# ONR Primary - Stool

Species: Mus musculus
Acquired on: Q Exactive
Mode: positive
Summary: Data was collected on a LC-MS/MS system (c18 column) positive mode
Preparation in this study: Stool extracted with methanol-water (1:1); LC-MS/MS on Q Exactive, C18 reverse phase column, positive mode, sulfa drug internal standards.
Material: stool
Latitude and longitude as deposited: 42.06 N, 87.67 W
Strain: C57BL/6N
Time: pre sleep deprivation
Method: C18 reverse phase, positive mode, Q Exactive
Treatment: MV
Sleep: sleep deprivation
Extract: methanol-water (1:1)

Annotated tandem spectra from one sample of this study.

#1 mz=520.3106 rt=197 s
70.066 5 C4H8N+
84.081 7 C5H10N+
86.096 16 C5H12N+
148.004 100
169.096 4
199.181 6 C11H23N2O+
211.106 4 C8H16N2NaO3+
310.173 7
377.253 15
411.385 4
423.256 6 C19H36N4NaO5+ loss of C5H7NO
484.251 18
502.262 6
520.314 57 precursor
Assignment: C24H43N5NaO6+; most likely C24H43N5O6 as [M+Na]+. No structure assigned. This ion alone may not settle the call.

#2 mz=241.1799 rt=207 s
55.055 28 C4H7+
67.055 29 C5H7+
79.054 27 C6H7+
81.070 49 C6H9+
93.070 45 C7H9+
95.086 62 C7H11+
107.086 16 C8H11+
109.101 29 C8H13+
121.065 30 C8H9O+
121.101 100 C9H13+
133.101 25
135.117 30 C10H15+
159.117 31 C12H15+ loss of C2H10O3
177.164 72 C13H21+ loss of CH2O2 + H2O
187.148 27 C14H19+ loss of 3 H2O
205.122 51
205.158 33 C14H21O+ loss of 2 H2O
223.170 27 C14H23O2+ loss of H2O
Assignment: C14H25O3+; most likely C14H24O3 as [M+H]+. No structure assigned.

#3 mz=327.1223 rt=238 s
84.081 7
202.084 31
221.096 9 C16H13O+
225.090 11 C15H13O2+
249.092 19 C17H13O2+ loss of C2H6O3
253.086 22 C16H13O3+ loss of C3H6O2
267.101 34 C17H15O3+ loss of C2H4O2
295.096 100 C18H15O4+ loss of CH4O
296.099 9
327.124 15 precursor
Assignment: Composition C19H19O5+; not identified further.

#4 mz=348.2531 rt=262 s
70.066 2 C4H8N+
81.070 5 C6H9+
85.065 2 C5H9O+
95.085 2 C7H11+
97.065 2 C6H9O+
107.086 2 C8H11+
119.085 2 C9H11+
159.117 2 C12H15+
176.144 2 C12H18N+
232.935 2
348.254 100 precursor
Assignment: Composition C21H34NO3+; not identified further.

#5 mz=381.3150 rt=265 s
81.070 13 C6H9+
93.070 12 C7H9+
95.085 16 C7H11+
107.085 14 C8H11+
109.101 21 C8H13+
119.085 12 C9H11+
121.101 9 C9H13+
133.101 10 C10H13+
135.117 9 C10H15+
145.101 18 C11H13+
159.117 16 C12H15+
173.132 9 C13H17+
185.133 9 C14H17+
201.163 9 C15H21+
213.164 12 C16H21+
227.179 11 C17H23+
363.305 13 C27H39+ loss of H2O
381.316 100 precursor
Assignment: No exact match. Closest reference: 22R-hydroxycholesterol (LMST01010086), CC(C)CCC(O)C(C)C1CCC2C3CC=C4CC(O)CCC4(C)C3CCC12C ([M+H-H2O]+ 385.3465), shifted by -4.0313 (-H4). 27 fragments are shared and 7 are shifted. That gives C27H41O+. The formula is firmer than the structure.
